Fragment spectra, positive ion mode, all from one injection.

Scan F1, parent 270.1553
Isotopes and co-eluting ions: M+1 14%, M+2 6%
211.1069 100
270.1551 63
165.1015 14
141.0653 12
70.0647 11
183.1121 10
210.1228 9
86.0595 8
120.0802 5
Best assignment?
Assigned ions: 211.1069 C10H15N2O3+, 165.1015 C9H13N2O+. C11H20N5O3+; most likely C11H19N5O3 as [M+H]+. No structure assigned. Class: Carboxylic acids and derivatives. Estimated probability 0.95. It comes off at 554 s. CE 35.
Possible structures for C11H19N5O3 [M+H]+ (probability): N=C(N)NCCCC1NC(=O)C2CC(O)CN2C1=O (in silico), p=20%; none of these, p=80%

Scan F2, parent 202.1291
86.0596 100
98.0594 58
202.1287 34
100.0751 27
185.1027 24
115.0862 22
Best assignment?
Fragment formulas: 185.1027 C7H13N4O2+, 115.0862 C5H11N2O+, 100.0751 C5H10NO+, 98.0594 C5H8NO+, 86.0596 C4H8NO+. Composition C7H16N5O2+; not identified further. Estimated probability 0.95. It comes off at 555 s. CE 35.

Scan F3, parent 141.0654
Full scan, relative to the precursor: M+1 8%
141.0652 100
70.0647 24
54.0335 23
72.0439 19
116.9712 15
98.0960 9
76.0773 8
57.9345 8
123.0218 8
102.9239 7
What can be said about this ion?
Peaks explained: 72.0439 C3H6NO+, 70.0647 C4H8N+, 54.0335 C3H4N+. Composition C6H9N2O2+; not identified further. Estimated probability 0.99. It comes off at 550 s. CE 35.

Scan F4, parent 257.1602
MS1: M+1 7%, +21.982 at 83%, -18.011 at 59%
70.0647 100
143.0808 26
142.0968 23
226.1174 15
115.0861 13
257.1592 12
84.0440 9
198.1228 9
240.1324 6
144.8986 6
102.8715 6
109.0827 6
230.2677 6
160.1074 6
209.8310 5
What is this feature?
Fragment formulas: 226.1174 C10H16N3O3+, 143.0808 C6H11N2O2+, 142.0968 C6H12N3O+, 115.0861 C5H11N2O+, 84.0440 C4H6NO+, 70.0647 C4H8N+. C11H21N4O3+; most likely C11H20N4O3 as [M+H]+. No structure assigned. Class: Carboxylic acids and derivatives. Estimated probability 0.98. It comes off at 545 s. CE 35.
Possible structures for C11H20N4O3 [M+H]+ (probability): N-methyl-2-(pyrrolidine-2-carbonylamino)pentanediamide, CNC(=O)C(CCC(N)=O)NC(=O)C1CCCN1 (in silico), p=24%; none of these, p=76%

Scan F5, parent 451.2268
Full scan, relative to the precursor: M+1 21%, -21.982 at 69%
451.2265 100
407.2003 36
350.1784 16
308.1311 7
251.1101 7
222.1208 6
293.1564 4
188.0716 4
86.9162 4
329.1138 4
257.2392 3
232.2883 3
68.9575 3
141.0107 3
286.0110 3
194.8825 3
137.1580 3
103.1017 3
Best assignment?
Unassigned. It comes off at 545 s. CE 35.

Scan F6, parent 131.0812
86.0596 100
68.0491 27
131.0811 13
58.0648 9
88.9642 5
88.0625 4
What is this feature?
Main product ions: 86.0596 C4H8NO+, 68.0491 C4H6N+, 58.0648 C3H8N+. C5H11N2O2+; most likely C5H10N2O2 as [M+H]+. No structure assigned. Class: Carboxylic acids and derivatives. Estimated probability 0.98. It comes off at 546 s. CE 35.
Possible structures for C5H10N2O2 [M+H]+ (probability): 4-hydroxypyrrolidine-2-carboxamide, NC(=O)C1CC(O)CN1, p=28%; N-(3-hydroxypyrrolidin-2-yl)formamide, O=CNC1NCCC1O, p=3%; none of these, p=69%

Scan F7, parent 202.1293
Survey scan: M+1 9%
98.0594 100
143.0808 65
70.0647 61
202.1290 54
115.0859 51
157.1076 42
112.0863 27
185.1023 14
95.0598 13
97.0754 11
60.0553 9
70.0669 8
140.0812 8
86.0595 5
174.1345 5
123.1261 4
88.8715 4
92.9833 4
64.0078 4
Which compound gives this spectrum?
Fragments: 157.1076 C6H13N4O+, 143.0808 C6H11N2O2+, 115.0859 C5H11N2O+, 112.0863 C5H10N3+, 98.0594 C5H8NO+, 70.0647 C4H8N+. C7H16N5O2+; most likely C7H15N5O2 as [M+H]+. No structure assigned. Class: Carboxylic acids and derivatives. Estimated probability 0.98. It comes off at 552 s. CE 35.
Possible structures for C7H15N5O2 [M+H]+ (probability): NC(N)=NCCCC(N)C(=O)NC=O (in silico), p=8%; 5-(diaminomethylideneamino)-2-formamidopentanamide, NC(=O)C(CCCN=C(N)N)NC=O (in silico), p=7%; 2-(diaminomethylideneamino)-5-formamidopentanamide, NC(=O)C(CCCNC=O)N=C(N)N, p=3%; none of these, p=82%

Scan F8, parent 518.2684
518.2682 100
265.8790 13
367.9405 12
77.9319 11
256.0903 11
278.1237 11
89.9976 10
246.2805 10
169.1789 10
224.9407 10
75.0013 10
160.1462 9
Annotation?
No confident match or formula. It comes off at 553 s. CE 35.

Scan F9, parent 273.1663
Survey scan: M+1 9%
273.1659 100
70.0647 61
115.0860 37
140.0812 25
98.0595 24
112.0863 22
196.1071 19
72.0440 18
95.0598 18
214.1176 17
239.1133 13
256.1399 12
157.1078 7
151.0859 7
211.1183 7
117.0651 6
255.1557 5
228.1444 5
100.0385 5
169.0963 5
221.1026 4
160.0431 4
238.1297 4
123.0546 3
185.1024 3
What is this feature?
Fragment formulas: 140.0812 C6H10N3O+, 115.0860 C5H11N2O+, 70.0647 C4H8N+. C10H21N6O3+; most likely C10H20N6O3 as [M+H]+. No structure assigned. Class: Carboxylic acids and derivatives. Estimated probability 0.99. It comes off at 548 s. CE 35.

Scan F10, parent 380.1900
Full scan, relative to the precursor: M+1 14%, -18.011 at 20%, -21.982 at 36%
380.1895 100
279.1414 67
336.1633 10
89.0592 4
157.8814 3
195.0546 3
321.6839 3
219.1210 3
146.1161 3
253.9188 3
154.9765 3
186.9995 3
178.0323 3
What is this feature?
Unassigned. It comes off at 551 s. CE 35.

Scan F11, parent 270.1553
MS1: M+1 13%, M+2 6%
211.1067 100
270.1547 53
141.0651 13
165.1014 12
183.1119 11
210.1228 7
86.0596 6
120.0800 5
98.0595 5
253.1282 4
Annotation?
Fragments: 211.1067 C10H15N2O3+, 141.0651 C6H9N2O2+. C11H20N5O3+; most likely C11H19N5O3 as [M+H]+. No structure assigned. Class: Carboxylic acids and derivatives. Estimated probability 0.97. It comes off at 548 s. CE 35.
Possible structures for C11H19N5O3 [M+H]+ (probability): N=C(N)NCCCC1NC(=O)C2CC(O)CN2C1=O (in silico), p=20%; none of these, p=80%

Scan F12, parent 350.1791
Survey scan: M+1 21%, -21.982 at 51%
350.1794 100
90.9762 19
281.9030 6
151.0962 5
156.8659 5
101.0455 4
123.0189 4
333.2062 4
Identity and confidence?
Unknown. It comes off at 551 s. CE 35.

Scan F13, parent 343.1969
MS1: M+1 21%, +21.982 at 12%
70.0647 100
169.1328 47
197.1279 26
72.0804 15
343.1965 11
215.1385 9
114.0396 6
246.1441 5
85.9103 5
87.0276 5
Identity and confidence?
C15H27N4O5+; most likely C15H26N4O5 as [M+H]+. No structure assigned. Class: Polypeptides. Estimated probability 0.98. It comes off at 549 s. CE 35.
Possible structures for C15H26N4O5 [M+H]+ (probability): CC(NC(=O)CNC(=O)C(NC(=O)C1CCCN1)C(C)C)C(=O)O (in silico), p=19%; none of these, p=81%

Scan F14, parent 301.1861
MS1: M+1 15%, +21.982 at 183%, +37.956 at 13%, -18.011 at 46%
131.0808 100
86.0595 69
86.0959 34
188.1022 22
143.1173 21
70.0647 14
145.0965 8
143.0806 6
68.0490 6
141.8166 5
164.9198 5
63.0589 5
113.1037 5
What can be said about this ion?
Peaks explained: 188.1022 C7H14N3O3+, 131.0808 C5H11N2O2+, 86.0959 C5H12N+, 86.0595 C4H8NO+. C13H25N4O4+; most likely C13H24N4O4 as [M+H]+. No structure assigned. Class: Carboxylic acids and derivatives. Estimated probability 0.98. It comes off at 547 s. CE 35.
Possible structures for C13H24N4O4 [M+H]+ (probability): CC(C)CC(N)C(=O)NCC(=O)N1CC(O)CC1C(N)=O (in silico), p=14%; CCC(C)C(N)C(=O)NCC(=O)N1CC(O)CC1C(N)=O (in silico), p=8%; none of these, p=78%

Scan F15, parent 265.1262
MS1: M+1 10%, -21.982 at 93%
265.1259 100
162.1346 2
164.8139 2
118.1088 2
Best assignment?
C10H18N4NaO3+; most likely C10H18N4O3 as [M+Na]+. No structure assigned. Class: Carboxylic acids and derivatives. This ion alone may not settle the call. Estimated probability 0.93. It comes off at 553 s. CE 35.

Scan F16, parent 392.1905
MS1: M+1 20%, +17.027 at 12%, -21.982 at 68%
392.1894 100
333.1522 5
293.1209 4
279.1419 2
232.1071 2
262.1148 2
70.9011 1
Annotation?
Not annotated. It comes off at 548 s. CE 35.

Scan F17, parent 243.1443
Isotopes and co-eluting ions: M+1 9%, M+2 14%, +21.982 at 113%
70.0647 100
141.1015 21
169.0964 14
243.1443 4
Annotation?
Main product ions: 169.0964 C8H13N2O2+, 141.1015 C7H13N2O+, 70.0647 C4H8N+. C10H19N4O3+; most likely C10H18N4O3 as [M+H]+. No structure assigned. Class: Carboxylic acids and derivatives. Estimated probability 1.00. It comes off at 549 s. CE 35.
Possible structures for C10H18N4O3 [M+H]+ (probability): CC(NC(=O)C1CCCN1)C(=O)NCC(N)=O (in silico), p=23%; none of these, p=77%

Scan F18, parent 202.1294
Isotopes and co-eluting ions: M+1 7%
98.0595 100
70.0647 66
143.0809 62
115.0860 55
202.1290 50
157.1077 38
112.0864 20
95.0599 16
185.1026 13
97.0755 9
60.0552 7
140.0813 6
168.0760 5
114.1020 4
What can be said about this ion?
C7H16N5O2+; most likely C7H15N5O2 as [M+H]+. No structure assigned. Class: Carboxylic acids and derivatives. Estimated probability 0.99. It comes off at 546 s. CE 35.
Possible structures for C7H15N5O2 [M+H]+ (probability): NC(N)=NCCCC(N)C(=O)NC=O (in silico), p=8%; 5-(diaminomethylideneamino)-2-formamidopentanamide, NC(=O)C(CCCN=C(N)N)NC=O (in silico), p=7%; 2-(diaminomethylideneamino)-5-formamidopentanamide, NC(=O)C(CCCNC=O)N=C(N)N, p=3%; none of these, p=82%

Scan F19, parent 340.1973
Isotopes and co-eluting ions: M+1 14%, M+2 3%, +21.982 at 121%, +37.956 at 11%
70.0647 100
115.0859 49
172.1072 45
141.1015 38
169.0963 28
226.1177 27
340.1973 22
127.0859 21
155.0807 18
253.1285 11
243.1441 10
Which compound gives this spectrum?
Assigned ions: 226.1177 C10H16N3O3+, 172.1072 C7H14N3O2+, 169.0963 C8H13N2O2+, 141.1015 C7H13N2O+, 115.0859 C5H11N2O+, 70.0647 C4H8N+. C15H26N5O4+; most likely C15H25N5O4 as [M+H]+. No structure assigned. Class: Polypeptides. Estimated probability 0.99. It comes off at 556 s. CE 35.
Possible structures for C15H25N5O4 [M+H]+ (probability): CC(NC(=O)C1CCCN1)C(=O)NCC(=O)N1CCCC1C(N)=O (in silico), p=15%; none of these, p=85%

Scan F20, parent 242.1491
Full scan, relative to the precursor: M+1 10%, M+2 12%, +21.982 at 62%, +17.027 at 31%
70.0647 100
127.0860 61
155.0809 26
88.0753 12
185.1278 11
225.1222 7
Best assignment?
Main product ions: 225.1222 C11H17N2O3+, 185.1278 C9H17N2O2+, 155.0809 C7H11N2O2+, 127.0860 C6H11N2O+, 88.0753 C4H10NO+, 70.0647 C4H8N+. Composition C11H20N3O3+; not identified further. Class: Carboxylic acids and derivatives. Estimated probability 1.00. It comes off at 554 s. CE 35.

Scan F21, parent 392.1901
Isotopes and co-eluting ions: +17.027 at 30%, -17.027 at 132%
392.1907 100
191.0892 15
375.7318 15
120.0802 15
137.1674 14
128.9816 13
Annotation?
No confident match or formula. It comes off at 555 s. CE 35.

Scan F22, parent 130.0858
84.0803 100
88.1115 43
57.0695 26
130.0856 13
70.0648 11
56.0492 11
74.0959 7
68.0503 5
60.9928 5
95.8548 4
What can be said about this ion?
Fragment formulas: 84.0803 C5H10N+, 70.0648 C4H8N+, 57.0695 C4H9+. C6H12NO2+; most likely C6H11NO2 as [M+H]+. No structure assigned. Estimated probability 0.93. It comes off at 556 s. CE 35.
Possible structures for C6H11NO2 [M+H]+ (probability): 2-iminohexanoic acid, CCCCC(=N)C(=O)O, p=4%; 2-imino-3-methylpentanoic acid, CCC(C)C(=N)C(=O)O, p=4%; Pipecolic acid, O=C(O)C1CCCCN1, p=3%; none of these, p=89%

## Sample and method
Organism: Homo sapiens
Instrument: Obitrap ID-X Tribrid
Study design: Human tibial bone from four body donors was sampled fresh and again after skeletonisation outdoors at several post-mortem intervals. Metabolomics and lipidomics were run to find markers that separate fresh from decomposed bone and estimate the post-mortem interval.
Run details: clinical group: deceased body donor; time: 834 days post-mortem; material: tibial bone; decomposition stage: Skeletonised; method: HILIC, positive ESI, metabolomics
Project: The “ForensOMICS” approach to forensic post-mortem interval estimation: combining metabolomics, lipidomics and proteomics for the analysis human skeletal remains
